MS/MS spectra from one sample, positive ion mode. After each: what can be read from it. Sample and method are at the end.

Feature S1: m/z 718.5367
184.073 (52) = C5H15NO4P+
185.075 (5)
240.226 (6)
265.256 (9)
282.280 (4) = C18H36NO+
339.295 (14)
365.105 (5)
577.518 (100) = C37H69O4+
578.525 (46) = C33H73NO4P+
579.524 (10)
Call: Ion formula C39H77NO8P+; adduct and structure open. Likely class: Glycerophospholipids. Confidence 1.00. RT 8.9 min.

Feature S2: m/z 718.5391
184.073 (57) = C5H15NO4P+
185.078 (4)
240.236 (5)
265.251 (7)
313.272 (5)
339.288 (14) = C21H39O3+
577.517 (100) = C37H69O4+
578.522 (50)
579.530 (14)
Call: Ion formula C39H77NO8P+; adduct and structure open. Likely class: Glycerophospholipids. Confidence 1.00. RT 9.0 min.

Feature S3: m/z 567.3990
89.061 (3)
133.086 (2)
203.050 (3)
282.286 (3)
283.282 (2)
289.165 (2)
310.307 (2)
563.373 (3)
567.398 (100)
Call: Unassigned. RT 10.2 min.

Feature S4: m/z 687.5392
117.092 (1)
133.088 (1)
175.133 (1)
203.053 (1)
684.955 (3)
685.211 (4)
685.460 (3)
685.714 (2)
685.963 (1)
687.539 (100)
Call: Unassigned. RT 10.5 min.

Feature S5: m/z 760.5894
117.091 (3)
175.136 (2)
184.074 (100) = C5H15NO4P+
185.077 (7)
240.233 (5) = C15H30NO+
380.243 (2)
389.251 (2)
409.267 (4)
409.766 (2)
438.285 (4)
467.306 (3)
496.333 (2)
525.351 (3)
554.372 (2)
554.872 (2)
760.588 (11) = C42H83NO8P+ precursor
Call: Lipid: PC 34:1 (C42H82NO8P, [M+H]+). Only the total of carbons and double bonds is known. RT 10.6 min.

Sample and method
Source given for the study: food metagenome
Instrument: maXis
Study design: Untargeted LC-MS/MS metabolomics of non-fermented liquid foods and beverages such as sauces, juices, milks and sodas, from the Global FoodOmics project. Samples are ethanol extracts of diverse food items, with blanks and a standard mix as controls.
Preparation in this study: Standard ethanol extraction of liquid foods; C18 reversed-phase UHPLC on a Bruker maXis Impact, positive polarity data-dependent MS/MS.
Sample: method: C18 RP-UHPLC, positive mode, maXis Impact; extract: ethanol
Study: GFOP - Food - Plate8 normalLQ
Tags: Global FoodOmics, GFOP, food, beverage, liquid, metabolome
